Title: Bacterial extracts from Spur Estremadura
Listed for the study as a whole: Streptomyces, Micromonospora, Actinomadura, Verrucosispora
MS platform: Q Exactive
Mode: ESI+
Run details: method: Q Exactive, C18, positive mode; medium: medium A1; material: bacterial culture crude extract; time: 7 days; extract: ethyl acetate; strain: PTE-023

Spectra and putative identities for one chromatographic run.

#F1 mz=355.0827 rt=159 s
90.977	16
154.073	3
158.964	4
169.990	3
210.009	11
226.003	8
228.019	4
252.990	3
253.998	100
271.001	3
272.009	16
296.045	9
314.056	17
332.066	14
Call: Unassigned.

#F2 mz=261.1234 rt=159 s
86.060	4
98.060	5	C5H8NO+
107.049	26	C7H7O+
113.071	3	C5H9N2O+
119.049	2	C8H7O+
120.081	8
136.076	58	C8H10NO+
147.044	5	C9H7O2+
154.073	5
155.081	14	C7H11N2O2+
188.107	4	C12H14NO+ (loss of C2H3NO2)
197.128	6
233.128	13	C13H17N2O2+ (loss of CO)
261.123	100	C14H17N2O3+ (precursor)
Call: [M+H]+ of C14H16N2O3. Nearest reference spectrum cyclo(tyrosyl-prolyl), O=C1C(Cc2ccc(O)cc2)N=C(O)C2CCCN12; the fit is partial, so an isomer is as likely.

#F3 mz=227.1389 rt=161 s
86.061	1
86.097	3
90.977	2
100.112	1
125.071	64	C6H9N2O+
149.107	4
153.066	15	C7H9N2O2+ (loss of C4H10O)
163.123	3
171.076	1
181.133	2
191.118	5	C11H15N2O+ (loss of 2 H2O)
209.128	100	C11H17N2O2+ (loss of H2O)
227.139	21	C11H19N2O3+ (precursor)
Call: Likely formula C11H18N2O3 ([M+H]+, ion C11H19N2O3+). Likely class: Carboxylic acids and derivatives. Estimated probability 0.97.
Structure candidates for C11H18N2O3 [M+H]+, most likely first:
  cyclo(2-Hydroxy-Pro-Leu), CC(C)CC1NC(=O)C2(O)CCCN2C1=O (49%)
  CCC(C)C1NC(=O)C2CCC(O)N2C1=O (7%)
  CC(C)CC1NC(=O)C2C(O)CCN2C1=O (4%)
  CCC(C)C1NC(=O)C2C(O)CCN2C1=O (4%)
  something else (36%)

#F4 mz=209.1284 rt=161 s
84.081	1
84.960	4
98.060	1
100.076	2
125.071	78	C6H9N2O+ (loss of C5H8O)
143.996	1
153.066	17	C7H9N2O2+ (loss of C4H8)
153.138	3
163.123	1
167.081	1
171.076	1
181.134	3	C10H17N2O+ (loss of CO)
191.118	1
209.128	100	C11H17N2O2+ (precursor)
Call: The ion is C11H17N2O2+. Estimated probability 0.97.

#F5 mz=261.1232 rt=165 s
86.060	4
91.055	2
98.060	10	C5H8NO+
107.049	23	C7H7O+
113.071	3	C5H9N2O+
119.049	2	C8H7O+
120.081	7
136.076	74	C8H10NO+
147.044	5	C9H7O2+
154.073	6
155.081	14	C7H11N2O2+
188.107	3	C12H14NO+ (loss of C2H3NO2)
233.128	10	C13H17N2O2+ (loss of CO)
261.123	100	C14H17N2O3+ (precursor)
Call: Level 3: C14H16N2O3 | [M+H]+ | cyclo(tyrosyl-prolyl) or isomer | O=C1C(Cc2ccc(O)cc2)N=C(O)C2CCCN12

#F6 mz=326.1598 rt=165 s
87.045	100	C4H7O2+
88.076	9	C4H10NO+
107.049	9	C7H7O+
114.091	2
132.102	4
135.044	3
149.023	3
174.112	78	C8H16NO3+
179.070	47	C10H11O3+
192.123	3
193.050	2
266.138	5	C14H20NO4+ (loss of C2H4O2)
281.102	9	C14H17O6+ (loss of C2H7N)
326.160	40	C16H24NO6+ (precursor)
Call: Tentative composition C16H24NO6+. Estimated probability 0.82.

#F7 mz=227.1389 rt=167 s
86.061	13	C4H8NO+
86.097	52	C5H12N+
100.040	22	C4H6NO2+
113.071	8	C5H9N2O+
114.055	8	C5H8NO2+
125.071	21	C6H9N2O+
153.066	5	C7H9N2O2+ (loss of C4H10O)
153.138	6	C9H17N2+ (loss of C2H2O3)
168.102	24	C9H14NO2+ (loss of C2H5NO)
181.133	13	C10H17N2O+ (loss of CH2O2)
185.128	85	C9H17N2O2+ (loss of C2H2O)
199.144	7	C10H19N2O2+ (loss of CO)
209.128	35	C11H17N2O2+ (loss of H2O)
227.139	100	C11H19N2O3+ (precursor)
Call: The ion is C11H19N2O3+. Likely class: Carboxylic acids and derivatives. Estimated probability 0.99.

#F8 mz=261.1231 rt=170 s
86.061	1
91.055	2
98.060	10	C5H8NO+
107.049	21	C7H7O+
113.071	3	C5H9N2O+
119.049	2	C8H7O+
120.081	4
136.076	73	C8H10NO+
147.044	5	C9H7O2+
154.073	6
155.081	14	C7H11N2O2+
188.107	3	C12H14NO+ (loss of C2H3NO2)
233.128	10	C13H17N2O2+ (loss of CO)
261.123	100	C14H17N2O3+ (precursor)
Call: Formula C14H16N2O3, ion [M+H]+. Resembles cyclo(tyrosyl-prolyl) (O=C1C(Cc2ccc(O)cc2)N=C(O)C2CCCN12) but not peak for peak; possibly an isomer.

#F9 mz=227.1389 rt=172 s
86.061	26	C4H8NO+
86.097	50	C5H12N+
114.055	9	C5H8NO2+
114.091	3	C6H12NO+
124.112	1
125.071	2
136.112	3	C9H14N+ (loss of C2H5NO3)
153.138	10	C9H17N2+ (loss of C2H2O3)
168.102	1
181.133	13	C10H17N2O+ (loss of CH2O2)
185.128	3	C9H17N2O2+ (loss of C2H2O)
199.144	8	C10H19N2O2+ (loss of CO)
209.128	4	C11H17N2O2+ (loss of H2O)
227.139	100	C11H19N2O3+ (precursor)
Call: The ion is C11H19N2O3+. Likely class: Carboxylic acids and derivatives. Estimated probability 1.00.

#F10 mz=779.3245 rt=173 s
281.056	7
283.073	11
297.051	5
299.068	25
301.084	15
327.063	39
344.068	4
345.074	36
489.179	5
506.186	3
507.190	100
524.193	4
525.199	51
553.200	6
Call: Unknown.

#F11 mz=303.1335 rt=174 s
124.076	1
134.060	24	C8H8NO+
140.070	4
151.086	2
152.070	100	C8H10NO2+
169.097	22	C8H13N2O2+
267.112	2
285.123	12	C16H17N2O3+ (loss of H2O)
303.134	23	C16H19N2O4+ (precursor)
Call: The ion is C16H19N2O4+. Estimated probability 0.97.

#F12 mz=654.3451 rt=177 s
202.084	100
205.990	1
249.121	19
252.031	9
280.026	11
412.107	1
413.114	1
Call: Not annotated.

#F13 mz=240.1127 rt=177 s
121.065	5	C8H9O+
138.091	1
154.065	2
158.081	1
169.076	9	C11H9N2+ (loss of C3H5NO)
180.102	3
181.076	100	C12H9N2+ (loss of C2H5NO)
198.102	13	C12H12N3+ (loss of C2H2O)
222.101	2
240.113	79	C14H14N3O+ (precursor)
Call: Likely formula C14H13N3O ([M+H]+, ion C14H14N3O+). Estimated probability 0.97.
Structure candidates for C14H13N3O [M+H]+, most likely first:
  CC(=O)NCc1nccc2c1[nH]c1ccccc12 (in silico) (10%)
  N-(4-quinoxalin-6-ylbut-3-ynyl)acetamide, CC(=O)NCCC#Cc1ccc2nccnc2c1 (5%)
  N-(4-quinoxalin-2-ylbut-3-ynyl)acetamide, CC(=O)NCCC#Cc1cnc2ccccc2n1 (4%)
  something else (81%)

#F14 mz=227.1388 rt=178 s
86.060	27	C4H8NO+
86.097	53	C5H12N+
114.055	8	C5H8NO2+
114.092	2	C6H12NO+
124.112	2
125.071	3	C6H9N2O+
136.112	3	C9H14N+ (loss of C2H5NO3)
143.081	1
153.138	12	C9H17N2+ (loss of C2H2O3)
181.133	16	C10H17N2O+ (loss of CH2O2)
182.119	1
199.144	8	C10H19N2O2+ (loss of CO)
209.128	8	C11H17N2O2+ (loss of H2O)
227.139	100	C11H19N2O3+ (precursor)
Call: The ion is C11H19N2O3+. Likely class: Carboxylic acids and derivatives. Estimated probability 1.00.

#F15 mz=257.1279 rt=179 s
105.034	8	C7H5O+
142.123	2
148.076	53	C9H10NO+
186.079	32	C11H10N2O+•
187.087	29	C11H11N2O+ (loss of C4H6O)
193.030	4
194.063	3
194.096	6	C14H12N+ (loss of CH5NO2)
196.112	2
212.074	11
222.091	8	C15H12NO+ (loss of H2O + NH3)
224.095	7	C14H12N2O+•
239.118	11	C15H15N2O+ (loss of H2O)
257.128	100	C15H17N2O2+ (precursor)
Call: The ion is C15H17N2O2+. Estimated probability 0.94.

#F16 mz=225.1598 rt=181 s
93.070	2
121.065	100	C8H9O+
138.091	26	C8H12NO+ (loss of C4H9NO)
180.102	75	C10H14NO2+ (loss of C2H7N)
207.091	16
Call: The ion is C12H21N2O2+. Estimated probability 1.00.
Structure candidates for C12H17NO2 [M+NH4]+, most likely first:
  C4 0 N-Acyl Tyramine, CCCC(=O)NCCc1ccc(O)cc1 (20%)
  something else (80%)

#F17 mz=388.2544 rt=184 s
87.045	4	C4H7O2+
89.060	100	C4H9O2+ (*CCOCCO)
107.070	2
118.032	3
121.065	2
129.031	2
133.086	66	C6H13O3+ (*CCOCCOCCO)
177.112	20	C8H17O4+ (*CCOCCOCCOCCO)
180.102	2
201.077	4
221.139	3
283.174	3
327.201	3
371.227	30	C16H35O9+ (loss of NH3)
Call: Octaethylene glycol, OCCOCCOCCOCCOCCOCCOCCOCCO; C16H34O9, [M+NH4]+. No standard was run. Estimated probability 0.91.
Structure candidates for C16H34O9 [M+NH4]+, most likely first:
  Octaethylene glycol, OCCOCCOCCOCCOCCOCCOCCOCCO (91%)
  something else (9%)

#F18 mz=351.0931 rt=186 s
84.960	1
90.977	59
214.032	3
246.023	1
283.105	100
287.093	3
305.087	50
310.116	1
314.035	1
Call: Unassigned.

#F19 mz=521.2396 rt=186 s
86.061	13	C4H8NO+
120.081	29	C8H10N+
136.076	3
170.096	2
187.123	7	C12H15N2+
215.118	13	C13H15N2O+
233.128	7	C13H17N2O2+
243.113	3
261.123	100	C14H17N2O3+
Call: The ion is C28H33N4O6+. Likely class: Carboxylic acids and derivatives. Estimated probability 1.00.

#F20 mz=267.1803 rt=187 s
75.045	100	C3H7O2+
88.076	11
89.060	19	C4H9O2+
91.040	12	C3H7O3+
97.065	19	C6H9O+
99.081	18	C6H11O+
111.056	10
113.060	19	C6H9O2+
115.076	55	C6H11O2+
117.091	12	C6H13O2+
133.086	99	C6H13O3+
173.117	17	C9H17O3+ (loss of C3H10O3)
191.128	18	C9H19O4+ (loss of C3H8O2)
267.179	28	C12H27O6+ (precursor)
Call: Likely formula C12H26O6 ([M+H]+, ion C12H27O6+). Estimated probability 0.99.
Structure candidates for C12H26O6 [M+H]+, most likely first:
  1-[2,3-bis(2-hydroxypropoxy)propoxy]propan-2-ol, CC(O)COCC(COCC(C)O)OCC(C)O (17%)
  CC(O)COCC(O)COCC(C)OCC(C)O (in silico) (7%)
  3-[2,3-bis(3-hydroxypropoxy)propoxy]propan-1-ol, OCCCOCC(COCCCO)OCCCO (4%)
  2-[2,3-bis(2-hydroxypropoxy)propoxy]propan-1-ol, CC(O)COCC(COC(C)CO)OCC(C)O (4%)
  something else (68%)

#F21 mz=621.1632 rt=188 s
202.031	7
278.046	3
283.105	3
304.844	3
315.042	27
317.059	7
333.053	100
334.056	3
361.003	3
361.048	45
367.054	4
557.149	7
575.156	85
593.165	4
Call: Unassigned.

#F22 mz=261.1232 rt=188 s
86.061	42	C4H8NO+
103.054	2	C8H7+
114.055	2	C5H8NO2+
120.081	100	C8H10N+
136.076	7
158.096	2
160.112	3	C11H14N+
170.068	3
170.096	6	C12H12N+ (loss of C2H5NO3)
187.123	20	C12H15N2+ (loss of C2H2O3)
215.118	29	C13H15N2O+ (loss of CH2O2)
233.128	14
243.112	5
261.123	90	C14H17N2O3+ (precursor)
Call: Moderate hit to cyclo(-L-Phe-D-6-Hyp), O=C1C(Cc2ccccc2)NC(=O)C2(O)CCCN12; C14H16N2O3 as [M+H]+. The formula is firmer than the structure.

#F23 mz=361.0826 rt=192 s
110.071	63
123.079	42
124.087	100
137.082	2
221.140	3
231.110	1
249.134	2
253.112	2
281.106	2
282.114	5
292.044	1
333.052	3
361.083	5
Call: Unassigned.

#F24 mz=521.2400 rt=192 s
86.061	13	C4H8NO+
120.081	25	C8H10N+
130.065	1
136.076	3
170.069	1
170.096	1
187.123	5	C12H15N2+
215.118	9	C13H15N2O+
233.128	7	C13H17N2O2+
241.097	1
243.112	2
261.123	100	C14H17N2O3+
Call: The ion is C28H33N4O6+. Likely class: Carboxylic acids and derivatives. Estimated probability 1.00.

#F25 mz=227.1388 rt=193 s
86.061	18	C4H8NO+
86.097	41	C5H12N+
90.977	9
114.055	8	C5H8NO2+
125.071	28	C6H9N2O+
151.075	12	C9H11O2+ (loss of C2H8N2O)
153.066	6	C7H9N2O2+ (loss of C4H10O)
167.118	10	C9H15N2O+ (loss of C2H4O2)
181.133	9	C10H17N2O+ (loss of CH2O2)
186.052	7
199.144	6	C10H19N2O2+ (loss of CO)
209.128	47	C11H17N2O2+ (loss of H2O)
210.112	5	C11H16NO3+ (loss of NH3)
227.139	100	C11H19N2O3+ (precursor)
Call: Likely formula C11H18N2O3 ([M+H]+, ion C11H19N2O3+). Likely class: Carboxylic acids and derivatives. Estimated probability 0.95.
Structure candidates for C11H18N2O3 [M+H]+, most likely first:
  CC(C)CC1NC(=O)C2C(O)CCN2C1=O (16%)
  cyclo(2-Hydroxy-Pro-Leu), CC(C)CC1NC(=O)C2(O)CCCN2C1=O (8%)
  CC(C)CC1N=C(O)C2CCC(O)N2C1=O (4%)
  something else (72%)

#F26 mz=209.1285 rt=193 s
84.081	1
98.060	1
125.071	100	C6H9N2O+ (loss of C5H8O)
153.066	19	C7H9N2O2+ (loss of C4H8)
163.123	1
164.070	2
181.133	2
209.128	89	C11H17N2O2+ (precursor)
Call: The ion is C11H17N2O2+. Estimated probability 0.97.

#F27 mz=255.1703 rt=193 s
87.044	1
91.055	2
95.050	1
119.049	4
151.075	100	C9H11O2+
168.102	18	C9H14NO2+ (loss of C4H9NO)
173.100	3
193.086	3
210.112	63	C11H16NO3+ (loss of C2H7N)
Call: Likely formula C13H19NO3 ([M+NH4]+, ion C13H23N2O3+). Estimated probability 0.86.
Structure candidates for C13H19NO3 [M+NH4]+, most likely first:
  CCCC(=O)NCCc1ccc(O)c(OC)c1 (in silico) (15%)
  COc1cc(CCNC(=O)C(C)C)ccc1O (in silico) (6%)
  something else (79%)

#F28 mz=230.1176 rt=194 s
79.055	1
81.034	1
107.049	100	C7H7O+
124.076	30	C7H10NO+
162.077	2
230.118	16	C14H16NO2+ (precursor)
Call: The ion is C14H16NO2+. Estimated probability 1.00.

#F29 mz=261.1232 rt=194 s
86.060	36	C4H8NO+
103.054	1
114.055	14	C5H8NO2+
120.081	100	C8H10N+
131.049	3
159.091	1
170.068	8
170.096	4
187.123	2
201.102	1
215.118	3
233.128	8	C13H17N2O2+ (loss of CO)
261.123	89	C14H17N2O3+ (precursor)
Call: The ion is C14H17N2O3+. Estimated probability 1.00.

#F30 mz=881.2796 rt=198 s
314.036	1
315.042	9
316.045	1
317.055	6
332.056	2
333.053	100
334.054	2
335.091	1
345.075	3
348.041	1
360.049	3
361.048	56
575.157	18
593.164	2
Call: No annotation.

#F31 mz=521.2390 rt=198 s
86.060	17	C4H8NO+
120.081	24	C8H10N+
131.049	1
170.068	3
170.096	1
233.128	5	C13H17N2O2+
261.123	100	C14H17N2O3+
Call: The ion is C28H33N4O6+. Likely class: Carboxylic acids and derivatives. Estimated probability 1.00.

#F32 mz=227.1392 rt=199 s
86.060	17	C4H8NO+
86.097	48	C5H12N+
90.977	3
114.055	10	C5H8NO2+
114.091	4	C6H12NO+
125.071	25	C6H9N2O+
153.066	5	C7H9N2O2+ (loss of C4H10O)
153.138	3	C9H17N2+ (loss of C2H2O3)
163.122	4	C10H15N2+ (loss of CH2O2 + H2O)
181.133	10	C10H17N2O+ (loss of CH2O2)
199.088	4
199.144	6	C10H19N2O2+ (loss of CO)
209.128	42	C11H17N2O2+ (loss of H2O)
227.139	100	C11H19N2O3+ (precursor)
Call: Likely formula C11H18N2O3 ([M+H]+, ion C11H19N2O3+). Likely class: Carboxylic acids and derivatives. Estimated probability 0.95.
Structure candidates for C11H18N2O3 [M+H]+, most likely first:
  CC(C)CC1NC(=O)C2C(O)CCN2C1=O (16%)
  cyclo(2-Hydroxy-Pro-Leu), CC(C)CC1NC(=O)C2(O)CCCN2C1=O (8%)
  CC(C)CC1N=C(O)C2CCC(O)N2C1=O (4%)
  something else (72%)

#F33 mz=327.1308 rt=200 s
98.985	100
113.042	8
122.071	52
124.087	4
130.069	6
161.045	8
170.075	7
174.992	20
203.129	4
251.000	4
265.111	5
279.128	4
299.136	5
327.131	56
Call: Unassigned.
